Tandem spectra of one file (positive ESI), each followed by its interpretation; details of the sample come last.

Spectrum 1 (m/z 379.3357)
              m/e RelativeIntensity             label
          57.0694              29.7           C4H9+
          67.0540               4.2           C5H7+
          69.0696              56.0           C5H9+
          81.0701               3.4           C6H9+
          83.0847              31.3          C6H11+
          95.0852               2.6          C7H11+
         107.0846               3.0          C8H11+
         109.1004               2.7          C8H13+
         123.1155               3.0
         125.1327              39.8          C9H17+
         133.1013               5.4         C10H13+
         135.1163               4.9         C10H15+
         145.1006              17.0         C11H13+
         147.1159               5.4         C11H15+
         149.1308               2.9
         159.1166              12.5         C12H15+
         173.1315               3.9         C13H17+
         177.1633               5.1         C13H21+
         199.1479               4.8         C15H19+
         201.1615               4.2
         213.1612               2.6
         239.1802               2.7
         253.1957              29.0         C19H25+
         255.2126               5.5
         257.2267               2.8         C19H29+
         295.2421              14.5 C22H31+ (C6H12 lost)
         309.2573              18.3 C23H33+ (C5H10 lost)
         379.3352             100.0 C28H43+ (precursor)
Best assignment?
The ion is C28H43+. Confidence 1.00. RT = 539 s.
Structure candidates, most likely first: Ergosterol, CC(C)C(C)C=CC(C)C1CCC2C3=CC=C4CC(O)CCC4(C)C3CCC21C as [M+H-H2O]+ 26% | CC(C)C(C)C=CC(C)C1CCC2C3C(O)C=C4CC(O)CCC4(C)C3CCC12C as [M+H-2H2O]+ 8% | CC1=C(C=CC2=CCCC3(C)C2CCC3C(C)C=CC(C)C(C)C)CC(O)CC1 as [M+H-H2O]+ 4% | ergosta-7,22-diene-3beta,6beta-diol, CC(C)C(C)C=CC(C)C1CCC2C3=CC(O)C4CC(O)CCC4(C)C3CCC21C as [M+H-2H2O]+ 3% | other 59%

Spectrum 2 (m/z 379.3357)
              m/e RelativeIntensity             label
          57.0696              25.5           C4H9+
          67.0529               6.8
          69.0693              63.6           C5H9+
          81.0691               5.2           C6H9+
          83.0859              25.2          C6H11+
          95.0844               4.5          C7H11+
         107.0849               4.6          C8H11+
         109.1007               4.5          C8H13+
         111.1167               2.7          C8H15+
         123.1186               3.0
         125.1327              44.5          C9H17+
         131.0853               4.1         C10H11+
         133.1005               5.0         C10H13+
         145.1012              12.6         C11H13+
         147.1163               8.3         C11H15+
         159.1165              12.4         C12H15+
         173.1330               3.4         C13H17+
         185.1329               6.0         C14H17+
         187.1481               3.8         C14H19+
         199.1475               3.9         C15H19+
         201.1620               5.2
         213.1645               4.2
         225.1625               4.1         C17H21+
         239.1789               7.2         C18H23+
         253.1951              18.6         C19H25+
         295.2414               9.3 C22H31+ (C6H12 lost)
         309.2554              14.5
         379.3356             100.0 C28H43+ (precursor)
Which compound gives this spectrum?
The ion is C28H43+. Confidence 1.00. RT = 538 s.
Structure candidates, most likely first: Ergosterol, CC(C)C(C)C=CC(C)C1CCC2C3=CC=C4CC(O)CCC4(C)C3CCC21C as [M+H-H2O]+ 26% | CC(C)C(C)C=CC(C)C1CCC2C3C(O)C=C4CC(O)CCC4(C)C3CCC12C as [M+H-2H2O]+ 8% | CC1=C(C=CC2=CCCC3(C)C2CCC3C(C)C=CC(C)C(C)C)CC(O)CC1 as [M+H-H2O]+ 4% | ergosta-7,22-diene-3beta,6beta-diol, CC(C)C(C)C=CC(C)C1CCC2C3=CC(O)C4CC(O)CCC4(C)C3CCC21C as [M+H-2H2O]+ 3% | other 59%

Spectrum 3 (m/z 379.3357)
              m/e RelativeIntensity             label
          57.0692              15.6           C4H9+
          69.0693             100.0           C5H9+
          83.0855              25.3          C6H11+
          95.0844               6.3          C7H11+
         107.0849               5.4          C8H11+
         109.1009               6.2          C8H13+
         123.1159               4.7          C9H15+
         125.1321               5.4          C9H17+
         133.1009               4.1         C10H13+
         135.1156               4.2
         145.1008               7.3         C11H13+
         147.1161               4.9         C11H15+
         159.1169              11.3         C12H15+
         201.1638               4.5         C15H21+
         379.3336               6.3 C28H43+ (precursor)
What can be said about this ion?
The ion is C28H43+. Class: Steroids and steroid derivatives. Confidence 1.00. RT = 539 s.
Structure candidates, most likely first: Ergosterol, CC(C)C(C)C=CC(C)C1CCC2C3=CC=C4CC(O)CCC4(C)C3CCC21C as [M+H-H2O]+ 26% | CC(C)C(C)C=CC(C)C1CCC2C3C(O)C=C4CC(O)CCC4(C)C3CCC12C as [M+H-2H2O]+ 8% | CC1=C(C=CC2=CCCC3(C)C2CCC3C(C)C=CC(C)C(C)C)CC(O)CC1 as [M+H-H2O]+ 4% | ergosta-7,22-diene-3beta,6beta-diol, CC(C)C(C)C=CC(C)C1CCC2C3=CC(O)C4CC(O)CCC4(C)C3CCC21C as [M+H-2H2O]+ 3% | other 59%

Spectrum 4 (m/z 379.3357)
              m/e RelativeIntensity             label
          57.0693              14.3           C4H9+
          69.0692             100.0           C5H9+
          81.0700              10.3           C6H9+
          83.0851              30.5          C6H11+
          93.0696               6.0           C7H9+
          95.0856               4.0          C7H11+
         107.0847               6.8          C8H11+
         125.1317               5.4          C9H17+
         131.0850               4.0         C10H11+
         145.1021               7.7
         147.1171               6.8         C11H15+
         157.0996               4.2
         159.1183              18.5
         199.1468               4.4
         253.1956               8.6         C19H25+
         309.2549               4.4
         379.3352               6.8 C28H43+ (precursor)
What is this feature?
The ion is C28H43+. Class: Steroids and steroid derivatives. Confidence 1.00. RT = 541 s.
Structure candidates, most likely first: Ergosterol, CC(C)C(C)C=CC(C)C1CCC2C3=CC=C4CC(O)CCC4(C)C3CCC21C as [M+H-H2O]+ 26% | CC(C)C(C)C=CC(C)C1CCC2C3C(O)C=C4CC(O)CCC4(C)C3CCC12C as [M+H-2H2O]+ 8% | CC1=C(C=CC2=CCCC3(C)C2CCC3C(C)C=CC(C)C(C)C)CC(O)CC1 as [M+H-H2O]+ 4% | ergosta-7,22-diene-3beta,6beta-diol, CC(C)C(C)C=CC(C)C1CCC2C3=CC(O)C4CC(O)CCC4(C)C3CCC21C as [M+H-2H2O]+ 3% | other 59%

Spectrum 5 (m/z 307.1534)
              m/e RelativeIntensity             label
         175.0388              11.2        C10H7O3+
         187.0381               9.3
         189.0522               5.6
         271.1331              12.0 C17H19O3+ (2 H2O lost)
         289.1434             100.0 C17H21O4+ (H2O lost)
Annotation?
Ion C17H23O5+, likely [M+H]+ of C17H22O5; structure open. Confidence 0.96. RT = 542 s

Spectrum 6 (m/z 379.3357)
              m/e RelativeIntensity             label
          57.0696              16.4           C4H9+
          67.0547               4.3           C5H7+
          69.0696             100.0           C5H9+
          81.0697               8.0           C6H9+
          83.0854              25.1          C6H11+
         107.0848               4.3          C8H11+
         121.1009               5.4          C9H13+
         125.1329               9.1          C9H17+
         133.1016               4.7         C10H13+
         145.1019              14.2         C11H13+
         147.1168               5.1         C11H15+
         149.1317               4.5         C11H17+
         159.1160              12.0         C12H15+
         199.1478               4.6         C15H19+
         253.1947               4.0         C19H25+
What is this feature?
The ion is C28H43+. Class: Steroids and steroid derivatives. Confidence 1.00. RT = 538 s.
Structure candidates, most likely first: Ergosterol, CC(C)C(C)C=CC(C)C1CCC2C3=CC=C4CC(O)CCC4(C)C3CCC21C as [M+H-H2O]+ 26% | CC(C)C(C)C=CC(C)C1CCC2C3C(O)C=C4CC(O)CCC4(C)C3CCC12C as [M+H-2H2O]+ 8% | CC1=C(C=CC2=CCCC3(C)C2CCC3C(C)C=CC(C)C(C)C)CC(O)CC1 as [M+H-H2O]+ 4% | ergosta-7,22-diene-3beta,6beta-diol, CC(C)C(C)C=CC(C)C1CCC2C3=CC(O)C4CC(O)CCC4(C)C3CCC21C as [M+H-2H2O]+ 3% | other 59%

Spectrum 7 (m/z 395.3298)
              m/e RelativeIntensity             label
          69.0694              11.8           C5H9+
          71.0839               5.9
          95.0844               7.9          C7H11+
          97.1004               4.3          C7H13+
         109.1005               8.0          C8H13+
         119.0851               8.3          C9H11+
         121.1017               8.0          C9H13+
         145.0987               7.0
         229.1584              23.9        C16H21O+
         255.1728               8.8        C18H23O+
         267.1754               4.2
         269.1898             100.0        C19H25O+
         395.3289              29.2 C28H43O+ (precursor)
Identity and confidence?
The ion is C28H43O+. Confidence 0.99. RT = 537 s

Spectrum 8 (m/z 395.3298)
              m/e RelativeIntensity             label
          43.0543              64.0           C3H7+
          55.0535              38.8           C4H7+
          57.0695              38.9           C4H9+
          67.0535              41.2           C5H7+
          69.0696              74.7           C5H9+
          71.0850              26.3          C5H11+
          81.0688              23.4           C6H9+
          93.0694              32.0           C7H9+
          95.0847              82.0          C7H11+
         105.0697              40.7           C8H9+
         107.0850              45.8          C8H11+
         109.1009              49.2          C8H13+
         119.0847              72.6          C9H11+
         121.0997              42.3
         123.0799              26.0         C8H11O+
         131.0852              62.1         C10H11+
         133.1006              61.7         C10H13+
         143.0860              34.0         C11H11+
         145.1008             100.0         C11H13+
         147.1162              27.9         C11H15+
         159.1158              35.0         C12H15+
         161.1322              37.2         C12H17+
         169.1015              52.4         C13H13+
         173.1331              31.7         C13H17+
         187.1458              27.5
         197.1331              24.9         C15H17+
         211.1462              46.2
         269.1903              95.6        C19H25O+
What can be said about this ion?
Best ion formula, uncertain: C28H43O+. Confidence 0.84. RT = 537 s.
Structure candidates, most likely first: 1alpha-hydroxyvitamin D2, C=C1C(=CC=C2CCCC3(C)C2CCC3C(C)C=CC(C)C(C)C)CC(O)CC1O as [M+H-H2O]+ 28% | ergosta-5,7,22,24(28)-tetraen-3beta-ol, C=C(C=CC(C)C1CCC2C3=CC=C4CC(O)CCC4(C)C3CCC21C)C(C)C as [M+H]+ 14% | C=C1C(=CC=C2CCCC3(C)C2CCC3C(C)CCCCC(C)(C)O)CC(O)CC1O as [M+H-2H2O]+ 4% | other 54%

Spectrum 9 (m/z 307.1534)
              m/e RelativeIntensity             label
          43.0543              34.7           C3H7+
          55.0537             100.0           C4H7+
          57.0697              31.3           C4H9+
          69.0695              22.5           C5H9+
          79.0542              15.4           C6H7+
          91.0535              37.0           C7H7+
         105.0313              21.3
         105.0700              10.5           C8H9+
         117.0692              13.8           C9H9+
         119.0468              25.0
         129.0338              17.8          C9H5O+
         131.0473              17.5
         135.0426              14.0
         147.0446              25.3         C9H7O2+
         148.0485              15.1
         150.0319              32.8        C8H6O3+•
         157.0285              21.9
         159.0451              17.0
         163.0394              41.4         C9H7O3+
         171.0439              13.5
         173.0220              43.2
         175.0387              95.7        C10H7O3+
         187.0388              43.6
         189.0530              24.1
         190.0272              10.9
         191.0328              24.2        C10H7O4+
         201.0546              29.8
         203.0340              14.6
What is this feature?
Ion C17H23O5+, likely [M+H]+ of C17H22O5; structure open. Confidence 0.92. RT = 539 s.
Structure candidates for C17H22O5 [M+H]+, most likely first: CCCCCCCC1CC2=CC(=O)C(C(=O)O)=C(O)C2=CO1 15% | other 85%

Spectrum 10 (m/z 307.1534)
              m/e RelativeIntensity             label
         175.0376              15.3
         187.0379               5.3
         271.1326              13.7 C17H19O3+ (2 H2O lost)
         289.1431             100.0 C17H21O4+ (H2O lost)
Best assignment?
Ion C17H23O5+, likely [M+H]+ of C17H22O5; structure open. Confidence 0.96. RT = 539 s

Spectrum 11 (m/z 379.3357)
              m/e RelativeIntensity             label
          41.0379               4.1           C3H5+
          57.0690              37.9           C4H9+
          67.0538               6.6           C5H7+
          69.0690              92.1           C5H9+
          81.0699               4.2           C6H9+
          83.0852              26.5          C6H11+
          95.0842               5.8
         107.0853               4.2          C8H11+
         109.1014               9.7          C8H13+
         121.1029               5.8
         125.1324              49.1          C9H17+
         137.1323               3.9         C10H17+
         145.1008              16.0         C11H13+
         149.1313               6.3         C11H17+
         159.1167               9.1         C12H15+
         161.1309               4.7
         173.1313               5.4         C13H17+
         185.1319               4.6         C14H17+
         199.1471               3.9         C15H19+
         201.1670               4.2
         253.1950              15.8         C19H25+
         255.2080               9.2
         271.2424               5.2         C20H31+
         281.2255              11.0 C21H29+ (C7H14 lost)
         295.2425              12.1 C22H31+ (C6H12 lost)
         297.2583               3.7 C22H33+ (C6H10 lost)
         309.2556              25.9
         379.3349             100.0 C28H43+ (precursor)
Which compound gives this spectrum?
The ion is C28H43+. Class: Steroids and steroid derivatives. Confidence 1.00. RT = 541 s.
Structure candidates, most likely first: Ergosterol, CC(C)C(C)C=CC(C)C1CCC2C3=CC=C4CC(O)CCC4(C)C3CCC21C as [M+H-H2O]+ 26% | CC(C)C(C)C=CC(C)C1CCC2C3C(O)C=C4CC(O)CCC4(C)C3CCC12C as [M+H-2H2O]+ 8% | CC1=C(C=CC2=CCCC3(C)C2CCC3C(C)C=CC(C)C(C)C)CC(O)CC1 as [M+H-H2O]+ 4% | ergosta-7,22-diene-3beta,6beta-diol, CC(C)C(C)C=CC(C)C1CCC2C3=CC(O)C4CC(O)CCC4(C)C3CCC21C as [M+H-2H2O]+ 3% | other 59%

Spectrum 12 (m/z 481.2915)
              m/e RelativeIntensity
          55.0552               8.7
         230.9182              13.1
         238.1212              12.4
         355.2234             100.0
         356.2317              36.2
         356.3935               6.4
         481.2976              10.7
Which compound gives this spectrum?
No confident match or formula. RT = 538 s

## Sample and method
Source: Penicillium atrosanguineum
Mass spectrometer: 6545 Q-TOF LC/MS
Study design: Penicillium atrosanguineum was grown on various growth media and carbon sources to find what triggers production of the radical phoenicin. Extracts were analysed by LC-MS and molecular networking.
Preparation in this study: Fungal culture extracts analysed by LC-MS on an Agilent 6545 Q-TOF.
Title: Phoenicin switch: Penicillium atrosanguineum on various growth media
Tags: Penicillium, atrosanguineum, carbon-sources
